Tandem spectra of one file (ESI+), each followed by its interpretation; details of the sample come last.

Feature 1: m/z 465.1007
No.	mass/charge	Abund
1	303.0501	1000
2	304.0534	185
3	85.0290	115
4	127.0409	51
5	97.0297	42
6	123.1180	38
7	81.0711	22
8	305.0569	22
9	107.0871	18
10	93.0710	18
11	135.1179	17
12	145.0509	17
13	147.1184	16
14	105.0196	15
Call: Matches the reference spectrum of Isoquercitroside. Formula C21H20O12, ion [M+H]+, structure O=c1c(OC2OC(C(O)CO)C(O)C2O)c(-c2ccc(O)c(O)c2)oc2cc(O)cc(O)c12. Alternative with the same formula: Hyperoside (O=c1c(OC2OC(CO)C(O)C(O)C2O)c(-c2ccc(O)c(O)c2)oc2cc(O)cc(O)c12). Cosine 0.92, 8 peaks. Elutes at 187 s.
Annotated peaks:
  m/z 303.0501 C15H11O7+ loss of C6H10O5
  m/z 93.0710 C7H9+
  m/z 85.0290 C4H5O2+

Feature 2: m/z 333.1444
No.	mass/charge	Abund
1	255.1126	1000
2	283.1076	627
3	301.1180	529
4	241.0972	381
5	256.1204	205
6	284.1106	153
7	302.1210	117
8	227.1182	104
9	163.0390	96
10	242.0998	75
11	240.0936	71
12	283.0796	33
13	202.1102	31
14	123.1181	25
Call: C17H21N2O5+; most likely C17H20N2O5 as [M+H]+. No structure assigned. Estimated probability 0.95. Elutes at 188 s.
Annotated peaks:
  m/z 301.1180 C16H17N2O4+ loss of CH4O
  m/z 283.1076 C16H15N2O3+ loss of CH6O2
  m/z 256.1204 C15H16N2O2+•
  m/z 255.1126 C15H15N2O2+ loss of C2H6O3
  m/z 241.0972 C14H13N2O2+ loss of C3H8O3
  m/z 227.1182 C14H15N2O+ loss of C3H6O4
  m/z 163.0390 C9H7O3+ loss of C8H14N2O2

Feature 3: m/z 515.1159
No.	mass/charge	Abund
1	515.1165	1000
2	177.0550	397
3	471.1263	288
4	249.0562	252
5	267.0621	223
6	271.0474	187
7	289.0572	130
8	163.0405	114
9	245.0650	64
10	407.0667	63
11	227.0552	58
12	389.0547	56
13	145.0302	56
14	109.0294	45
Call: C23H24NaO12+; most likely C23H24O12 as [M+Na]+. No structure assigned. Estimated probability 0.95. Elutes at 193 s.
Possible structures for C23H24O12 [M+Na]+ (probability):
  O=C(O)CC(=O)OCC1OC(Oc2cccc(O)c2C(=O)OCc2ccccc2)C(O)C(O)C1O (in silico) (0.16)
  something else (0.84)
Annotated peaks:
  m/z 515.1165 precursor
  m/z 471.1263 C22H24NaO10+ loss of CO2
  m/z 289.0572 C11H13O9+
  m/z 249.0562 C16H9O3+
  m/z 227.0552 C10H11O6+
  m/z 177.0550 C10H9O3+
  m/z 109.0294 C6H5O2+

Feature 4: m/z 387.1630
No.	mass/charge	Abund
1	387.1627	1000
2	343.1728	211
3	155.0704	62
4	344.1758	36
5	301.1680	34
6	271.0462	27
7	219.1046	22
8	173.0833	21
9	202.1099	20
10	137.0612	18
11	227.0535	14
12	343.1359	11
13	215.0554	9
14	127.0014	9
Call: C16H28NaO9+; most likely C16H28O9 as [M+Na]+. No structure assigned. Another ion of the same compound would help confirm this. Estimated probability 0.93. Elutes at 196 s.
Annotated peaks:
  m/z 387.1627 precursor
  m/z 343.1728 C15H28NaO7+ loss of CO2
  m/z 343.1359 C14H24NaO8+ loss of C2H4O
  m/z 227.0535 C8H12NaO6+ loss of C8H16O3
  m/z 215.0554 C9H11O6+ loss of C7H17NaO3
  m/z 155.0704 C8H11O3+
  m/z 127.0014 C3H4NaO4+

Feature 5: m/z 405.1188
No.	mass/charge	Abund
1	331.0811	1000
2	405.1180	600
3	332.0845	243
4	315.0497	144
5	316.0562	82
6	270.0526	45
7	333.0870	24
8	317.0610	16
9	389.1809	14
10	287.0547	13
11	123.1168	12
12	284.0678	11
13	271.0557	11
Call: C20H21O9+; most likely C20H20O9 as [M+H]+. No structure assigned. Likely class: Flavonoids. Estimated probability 0.91. Elutes at 205 s.
Annotated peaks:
  m/z 405.1180 precursor
  m/z 331.0811 C17H15O7+ loss of C3H6O2
  m/z 315.0497 C16H11O7+ loss of C4H10O2

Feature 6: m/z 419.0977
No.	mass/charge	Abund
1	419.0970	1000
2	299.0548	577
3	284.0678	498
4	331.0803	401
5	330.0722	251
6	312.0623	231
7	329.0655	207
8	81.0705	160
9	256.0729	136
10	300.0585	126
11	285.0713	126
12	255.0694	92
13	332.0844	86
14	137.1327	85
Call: Composition C20H19O10+; not identified further. Estimated probability 0.95. Elutes at 206 s.
Annotated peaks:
  m/z 419.0970 precursor
  m/z 329.0655 C17H13O7+ loss of C3H6O3
  m/z 312.0623 C17H12O6+•
  m/z 299.0548 C16H11O6+ loss of C4H8O4
  m/z 284.0678 C16H12O5+•
  m/z 256.0729 C15H12O4+•
  m/z 81.0705 C6H9+

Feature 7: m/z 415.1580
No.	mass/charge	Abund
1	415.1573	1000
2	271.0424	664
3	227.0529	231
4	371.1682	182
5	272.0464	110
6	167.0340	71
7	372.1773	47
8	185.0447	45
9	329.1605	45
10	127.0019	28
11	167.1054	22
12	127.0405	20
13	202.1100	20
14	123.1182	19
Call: C17H28NaO10+; most likely C17H28O10 as [M+Na]+. No structure assigned. Estimated probability 0.93. Elutes at 208 s.
Possible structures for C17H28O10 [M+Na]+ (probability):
  CCCCCCCC(=O)OC1OC(COC(=O)CC(=O)O)C(O)C(O)C1O (in silico) (0.19)
  something else (0.81)
Annotated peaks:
  m/z 415.1573 precursor
  m/z 371.1682 C16H28NaO8+ loss of CO2
  m/z 329.1605 C16H25O7+ loss of CH3NaO3
  m/z 271.0424 C9H12NaO8+ loss of C8H16O2
  m/z 227.0529 C8H12NaO6+ loss of C9H16O4
  m/z 185.0447 C8H9O5+
  m/z 167.0340 C8H7O4+
  m/z 127.0019 C5H3O4+

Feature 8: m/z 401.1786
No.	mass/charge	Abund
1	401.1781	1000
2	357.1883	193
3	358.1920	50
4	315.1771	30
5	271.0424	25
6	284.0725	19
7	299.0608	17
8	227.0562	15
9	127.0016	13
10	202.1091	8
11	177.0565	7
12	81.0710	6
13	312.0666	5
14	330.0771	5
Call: C17H30NaO9+; most likely C17H30O9 as [M+Na]+. No structure assigned. Another ion of the same compound would help confirm this. Estimated probability 0.92. Elutes at 220 s.
Annotated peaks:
  m/z 401.1781 precursor
  m/z 357.1883 C16H30NaO7+ loss of CO2
  m/z 271.0424 C9H12NaO8+ loss of C8H18O

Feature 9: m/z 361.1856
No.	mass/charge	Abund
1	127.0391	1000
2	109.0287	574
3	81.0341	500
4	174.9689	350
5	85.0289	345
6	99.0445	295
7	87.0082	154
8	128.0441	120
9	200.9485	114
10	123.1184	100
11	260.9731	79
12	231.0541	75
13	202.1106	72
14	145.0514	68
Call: Composition C17H29O8+; not identified further. Estimated probability 0.99. Elutes at 221 s.
Annotated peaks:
  m/z 127.0391 C6H7O3+
  m/z 109.0287 C6H5O2+
  m/z 99.0445 C5H7O2+
  m/z 87.0082 C3H3O3+
  m/z 85.0289 C4H5O2+
  m/z 81.0341 C5H5O+

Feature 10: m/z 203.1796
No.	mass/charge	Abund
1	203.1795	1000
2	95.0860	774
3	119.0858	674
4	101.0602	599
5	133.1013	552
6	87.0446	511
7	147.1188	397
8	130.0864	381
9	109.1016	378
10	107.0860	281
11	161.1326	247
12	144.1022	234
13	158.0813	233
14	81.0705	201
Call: Composition C15H23+; not identified further. Estimated probability 0.99. Elutes at 227 s.
Annotated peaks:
  m/z 203.1795 precursor
  m/z 161.1326 C12H17+ loss of C3H6
  m/z 133.1013 C10H13+ loss of C5H10
  m/z 119.0858 C9H11+ loss of C6H12
  m/z 109.1016 C8H13+ loss of C7H10
  m/z 107.0860 C8H11+ loss of C7H12
  m/z 95.0860 C7H11+ loss of C8H12
  m/z 81.0705 C6H9+ loss of C9H14

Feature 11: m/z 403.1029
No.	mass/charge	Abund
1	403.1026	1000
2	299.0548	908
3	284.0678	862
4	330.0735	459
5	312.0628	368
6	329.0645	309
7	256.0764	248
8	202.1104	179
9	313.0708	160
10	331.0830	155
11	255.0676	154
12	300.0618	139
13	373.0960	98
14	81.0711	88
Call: C20H19O9+; most likely C20H18O9 as [M+H]+. No structure assigned. Estimated probability 0.97. Elutes at 234 s.
Annotated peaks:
  m/z 403.1026 precursor
  m/z 331.0830 C17H15O7+ loss of C3H4O2
  m/z 330.0735 C17H14O7+•
  m/z 313.0708 C17H13O6+ loss of C3H6O3
  m/z 312.0628 C17H12O6+•
  m/z 299.0548 C16H11O6+ loss of C4H8O3
  m/z 284.0678 C16H12O5+•

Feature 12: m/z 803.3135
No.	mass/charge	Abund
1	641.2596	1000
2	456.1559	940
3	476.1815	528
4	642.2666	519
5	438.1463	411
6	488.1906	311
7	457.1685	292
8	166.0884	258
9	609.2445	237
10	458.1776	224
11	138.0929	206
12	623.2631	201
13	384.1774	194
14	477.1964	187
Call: C41H47N4O13+; most likely C41H46N4O13 as [M+H]+. No structure assigned. Estimated probability 0.96. Elutes at 246 s.
Annotated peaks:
  m/z 642.2666 C32H40N3O11+ loss of C9H7NO2
  m/z 609.2445 C32H37N2O10+ loss of C9H10N2O3
  m/z 476.1815 C26H26N3O6+
  m/z 456.1559 C26H22N3O5+
  m/z 438.1463 C26H20N3O4+
  m/z 384.1774 C17H26N3O7+

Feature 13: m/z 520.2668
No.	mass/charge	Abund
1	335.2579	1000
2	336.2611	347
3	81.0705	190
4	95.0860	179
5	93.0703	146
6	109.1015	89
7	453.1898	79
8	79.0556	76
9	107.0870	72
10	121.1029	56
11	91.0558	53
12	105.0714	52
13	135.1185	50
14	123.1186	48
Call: Composition C24H43NO9P+; not identified further. Estimated probability 0.98. Elutes at 290 s.
Annotated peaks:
  m/z 335.2579 C21H35O3+ loss of C3H8NO6P
  m/z 109.1015 C8H13+
  m/z 95.0860 C7H11+
  m/z 93.0703 C7H9+
  m/z 81.0705 C6H9+

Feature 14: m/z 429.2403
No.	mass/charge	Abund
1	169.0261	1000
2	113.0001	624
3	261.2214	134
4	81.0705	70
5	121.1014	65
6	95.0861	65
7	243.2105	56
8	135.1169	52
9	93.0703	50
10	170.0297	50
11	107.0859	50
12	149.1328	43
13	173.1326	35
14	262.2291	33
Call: Composition C22H38O6P+; not identified further. Another ion of the same compound would help confirm this. Estimated probability 0.96. Elutes at 310 s.
Annotated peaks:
  m/z 261.2214 C18H29O+ loss of C4H9O5P
  m/z 243.2105 C18H27+ loss of C4H11O6P
  m/z 169.0261 C4H10O5P+
  m/z 149.1328 C11H17+
  m/z 135.1169 C10H15+
  m/z 121.1014 C9H13+
  m/z 113.0001 CH6O4P+
  m/z 107.0859 C8H11+
  m/z 95.0861 C7H11+
  m/z 93.0703 C7H9+
  m/z 81.0705 C6H9+

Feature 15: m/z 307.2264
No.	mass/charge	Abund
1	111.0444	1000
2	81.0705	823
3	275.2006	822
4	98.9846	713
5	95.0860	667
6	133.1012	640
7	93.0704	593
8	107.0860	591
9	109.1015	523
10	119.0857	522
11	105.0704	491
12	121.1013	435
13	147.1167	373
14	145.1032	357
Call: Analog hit: FA 18:3;O2 | [M+H-H2O]+ | delta +14.0157 | +CH2. Ion formula C19H31O3+. The link is tentative. Elutes at 313 s.
Annotated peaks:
  m/z 275.2006 C18H27O2+ loss of CH4O
  m/z 147.1167 C11H15+ loss of C8H16O3
  m/z 133.1012 C10H13+ loss of C9H18O3
  m/z 121.1013 C9H13+ loss of C10H18O3
  m/z 119.0857 C9H11+ loss of C10H20O3
  m/z 109.1015 C8H13+ loss of C11H18O3
  m/z 107.0860 C8H11+
  m/z 105.0704 C8H9+
  m/z 95.0860 C7H11+
  m/z 93.0704 C7H9+
  m/z 81.0705 C6H9+

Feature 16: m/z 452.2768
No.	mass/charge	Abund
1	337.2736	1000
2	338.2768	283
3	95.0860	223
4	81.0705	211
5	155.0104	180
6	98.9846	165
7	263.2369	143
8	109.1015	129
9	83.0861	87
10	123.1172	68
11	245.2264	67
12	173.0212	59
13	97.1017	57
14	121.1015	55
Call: Composition C21H43NO7P+; not identified further. Estimated probability 0.99. Elutes at 315 s.
Annotated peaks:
  m/z 263.2369 C18H31O+ loss of C3H12NO6P
  m/z 245.2264 C18H29+
  m/z 173.0212 C3H10O6P+
  m/z 155.0104 C3H8O5P+
  m/z 123.1172 C9H15+
  m/z 121.1015 C9H13+
  m/z 109.1015 C8H13+
  m/z 98.9846 H4O4P+
  m/z 97.1017 C7H13+
  m/z 95.0860 C7H11+
  m/z 83.0861 C6H11+
  m/z 81.0705 C6H9+

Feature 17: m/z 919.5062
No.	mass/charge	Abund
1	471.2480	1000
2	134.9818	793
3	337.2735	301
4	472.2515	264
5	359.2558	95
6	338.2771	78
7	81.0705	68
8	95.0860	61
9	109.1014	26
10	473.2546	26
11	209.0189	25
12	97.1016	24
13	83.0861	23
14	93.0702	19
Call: Composition C44H82NaO14P2+; not identified further. Estimated probability 0.91. Elutes at 321 s.
Annotated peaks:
  m/z 471.2480 C22H41NaO7P+
  m/z 359.2558 C21H36NaO3+
  m/z 337.2735 C21H37O3+
  m/z 134.9818 CH5NaO4P+
  m/z 95.0860 C7H11+
  m/z 81.0705 C6H9+

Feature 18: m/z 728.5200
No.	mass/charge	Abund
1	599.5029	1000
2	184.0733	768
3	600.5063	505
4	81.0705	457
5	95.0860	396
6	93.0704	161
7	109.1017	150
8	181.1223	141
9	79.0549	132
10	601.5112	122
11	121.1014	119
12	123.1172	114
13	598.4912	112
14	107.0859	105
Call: Ion formula probably C40H75NO8P+. Estimated probability 0.79. Elutes at 324 s.
Annotated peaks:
  m/z 599.5029 C39H67O4+ loss of CH8NO4P
  m/z 184.0733 C5H15NO4P+
  m/z 181.1223 C11H17O2+
  m/z 123.1172 C9H15+
  m/z 121.1014 C9H13+
  m/z 109.1017 C8H13+
  m/z 107.0859 C8H11+
  m/z 95.0860 C7H11+
  m/z 93.0704 C7H9+
  m/z 81.0705 C6H9+
  m/z 79.0549 C6H7+

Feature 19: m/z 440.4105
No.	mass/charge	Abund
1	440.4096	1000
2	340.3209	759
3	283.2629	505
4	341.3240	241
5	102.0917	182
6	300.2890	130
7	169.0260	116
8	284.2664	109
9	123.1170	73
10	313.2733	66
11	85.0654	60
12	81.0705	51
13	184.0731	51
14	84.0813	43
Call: C27H54NO3+; most likely C27H53NO3 as [M+H]+. No structure assigned. Estimated probability 0.94. Elutes at 333 s.
Possible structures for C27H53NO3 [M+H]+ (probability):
  CCCCCCCCCCCCCCCC(=O)OCCN1C(C)(C)CC(O)CC1(C)C (in silico) (0.20)
  something else (0.80)
Annotated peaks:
  m/z 440.4096 precursor
  m/z 340.3209 C21H42NO2+ loss of C6H12O
  m/z 313.2733 C19H37O3+ loss of C8H17N
  m/z 283.2629 C18H35O2+ loss of C9H19NO
  m/z 123.1170 C9H15+
  m/z 102.0917 C5H12NO+
  m/z 85.0654 C5H9O+
  m/z 84.0813 C5H10N+
  m/z 81.0705 C6H9+

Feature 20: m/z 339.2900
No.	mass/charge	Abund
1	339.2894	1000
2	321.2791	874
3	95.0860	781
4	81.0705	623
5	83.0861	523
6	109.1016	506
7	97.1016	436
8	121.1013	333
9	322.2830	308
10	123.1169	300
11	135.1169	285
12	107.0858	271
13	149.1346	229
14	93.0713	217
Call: Composition C21H39O3+; not identified further. Likely class: Glycerolipids. Possibly formed in the source. Estimated probability 1.00. Elutes at 338 s.
Annotated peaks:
  m/z 339.2894 precursor
  m/z 321.2791 C21H37O2+ loss of H2O
  m/z 135.1169 C10H15+
  m/z 123.1169 C9H15+
  m/z 121.1013 C9H13+
  m/z 109.1016 C8H13+
  m/z 107.0858 C8H11+
  m/z 97.1016 C7H13+
  m/z 95.0860 C7H11+
  m/z 83.0861 C6H11+
  m/z 81.0705 C6H9+

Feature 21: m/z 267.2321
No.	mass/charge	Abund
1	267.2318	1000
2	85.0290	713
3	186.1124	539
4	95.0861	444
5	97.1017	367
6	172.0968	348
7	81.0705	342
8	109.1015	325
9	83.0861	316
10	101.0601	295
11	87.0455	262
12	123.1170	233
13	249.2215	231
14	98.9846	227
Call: Composition C17H31O2+; not identified further. Estimated probability 0.93. Elutes at 339 s.
Annotated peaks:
  m/z 267.2318 precursor
  m/z 249.2215 C17H29O+ loss of H2O
  m/z 123.1170 C9H15+ loss of C8H16O2
  m/z 109.1015 C8H13+ loss of C9H18O2
  m/z 101.0601 C5H9O2+ loss of C12H22
  m/z 97.1017 C7H13+ loss of C10H18O2
  m/z 95.0861 C7H11+ loss of C10H20O2
  m/z 85.0290 C4H5O2+ loss of C13H26
  m/z 83.0861 C6H11+ loss of C11H20O2
  m/z 81.0705 C6H9+ loss of C11H22O2

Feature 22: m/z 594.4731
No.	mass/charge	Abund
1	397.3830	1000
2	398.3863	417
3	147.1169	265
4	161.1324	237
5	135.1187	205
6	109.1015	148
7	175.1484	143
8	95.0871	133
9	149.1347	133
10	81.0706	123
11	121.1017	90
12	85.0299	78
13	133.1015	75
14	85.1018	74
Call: Daucosterol, CCC(CCC(C)C1CCC2C3CC=C4CC(OC5OC(CO)C(O)C(O)C5O)CCC4(C)C3CCC12C)C(C)C or a close isomer (C35H60O6, [M+NH4]+). Estimated probability 0.93. Elutes at 379 s.
Possible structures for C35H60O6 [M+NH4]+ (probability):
  Daucosterol, CCC(CCC(C)C1CCC2C3CC=C4CC(OC5OC(CO)C(O)C(O)C5O)CCC4(C)C3CCC12C)C(C)C (0.33)
  CCC(CCC(C)C1CCC2(C)C3CC=C4CC(OC5OC(CO)C(O)C(O)C5O)CCC4C3CCC12C)C(C)C (0.06)
  CCC(CCC(C)C1CCC2C3CC=C4CC(OC5C(O)C(O)OC(CO)C5O)CCC4(C)C3CCC12C)C(C)C (0.04)
  CCC(CCC(C)C1CCC2C3CC=C4C(OC5OC(CO)C(O)C(O)C5O)CCCC4(C)C3CCC12C)C(C)C (0.04)
  something else (0.53)
Annotated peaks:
  m/z 397.3830 C29H49+ loss of C6H15NO6
  m/z 175.1484 C13H19+
  m/z 161.1324 C12H17+
  m/z 147.1169 C11H15+
  m/z 133.1015 C10H13+
  m/z 121.1017 C9H13+
  m/z 109.1015 C8H13+
  m/z 85.1018 C6H13+
  m/z 81.0706 C6H9+

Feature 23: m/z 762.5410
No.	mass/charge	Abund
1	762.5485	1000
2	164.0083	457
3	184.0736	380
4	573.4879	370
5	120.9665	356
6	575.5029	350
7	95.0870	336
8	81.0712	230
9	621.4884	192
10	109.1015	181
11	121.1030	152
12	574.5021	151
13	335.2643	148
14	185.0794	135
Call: ether phosphatidylcholine; PC O-36:7; C44H76NO7P; [M+H]+. Only the total of carbons and double bonds is known. Elutes at 385 s.
Annotated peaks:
  m/z 762.5485 precursor
  m/z 575.5029 C37H67O4+ loss of C7H10NO3P
  m/z 573.4879 C37H65O4+ loss of C7H12NO3P
  m/z 184.0736 C5H15NO4P+
  m/z 109.1015 C8H13+

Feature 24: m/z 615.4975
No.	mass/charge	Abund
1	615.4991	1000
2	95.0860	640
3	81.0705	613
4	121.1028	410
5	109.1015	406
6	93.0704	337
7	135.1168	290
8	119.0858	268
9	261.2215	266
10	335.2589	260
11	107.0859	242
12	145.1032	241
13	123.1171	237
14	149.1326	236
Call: C39H67O5+; most likely C39H66O5 as [M+H]+. No structure assigned. Likely class: Glycerolipids. Estimated probability 0.94. Elutes at 389 s.
Annotated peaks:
  m/z 615.4991 precursor
  m/z 335.2589 C21H35O3+
  m/z 261.2215 C18H29O+
  m/z 149.1326 C11H17+
  m/z 135.1168 C10H15+
  m/z 123.1171 C9H15+
  m/z 119.0858 C9H11+
  m/z 109.1015 C8H13+
  m/z 107.0859 C8H11+
  m/z 95.0860 C7H11+
  m/z 93.0704 C7H9+
  m/z 81.0705 C6H9+

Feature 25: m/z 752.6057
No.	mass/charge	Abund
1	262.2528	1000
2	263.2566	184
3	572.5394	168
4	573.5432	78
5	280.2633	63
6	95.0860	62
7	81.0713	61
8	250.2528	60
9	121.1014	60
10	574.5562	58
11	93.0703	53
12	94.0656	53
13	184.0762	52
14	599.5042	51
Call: Ion formula probably C44H82NO8+. Estimated probability 0.81. Elutes at 451 s.
Annotated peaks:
  m/z 574.5562 C38H72NO2+ loss of C6H10O6
  m/z 280.2633 C18H34NO+
  m/z 262.2528 C18H32N+
  m/z 250.2528 C17H32N+
  m/z 184.0762 C12H10NO+
  m/z 121.1014 C9H13+
  m/z 95.0860 C7H11+
  m/z 94.0656 C6H8N+
  m/z 93.0703 C7H9+

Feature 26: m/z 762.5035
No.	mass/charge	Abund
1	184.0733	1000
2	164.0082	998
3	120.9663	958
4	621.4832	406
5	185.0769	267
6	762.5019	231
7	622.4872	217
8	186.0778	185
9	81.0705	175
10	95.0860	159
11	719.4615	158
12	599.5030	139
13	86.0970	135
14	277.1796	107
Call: Composition C41H74NNaO8P+; not identified further. Likely class: Glycerophospholipids. Estimated probability 0.94. Elutes at 466 s.
Annotated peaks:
  m/z 762.5019 precursor
  m/z 719.4615 C39H69NaO8P+ loss of C2H5N
  m/z 277.1796 C17H25O3+
  m/z 164.0082 C2H8NNaO4P+
  m/z 95.0860 C7H11+
  m/z 86.0970 C5H12N+
  m/z 81.0705 C6H9+

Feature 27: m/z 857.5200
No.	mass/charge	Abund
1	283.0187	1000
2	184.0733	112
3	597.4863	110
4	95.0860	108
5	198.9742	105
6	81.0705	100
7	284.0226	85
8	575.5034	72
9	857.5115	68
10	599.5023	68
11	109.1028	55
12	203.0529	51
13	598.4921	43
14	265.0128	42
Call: Lipid PI 34:2 (C43H79O13P, [M+Na]+); chains and positions are not fixed. Estimated probability 0.94. Elutes at 466 s.
Annotated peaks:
  m/z 857.5115 precursor
  m/z 283.0187 C6H13NaO9P+
  m/z 203.0529 C6H12NaO6+
  m/z 184.0733 C9H12O4+•
  m/z 95.0860 C7H11+
  m/z 81.0705 C6H9+

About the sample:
Source: Zea mays
Acquired on: Q-Exactive
Method: Q-Exactive LC-MS/MS
Health: healthy
Data set: 3D-Maize I
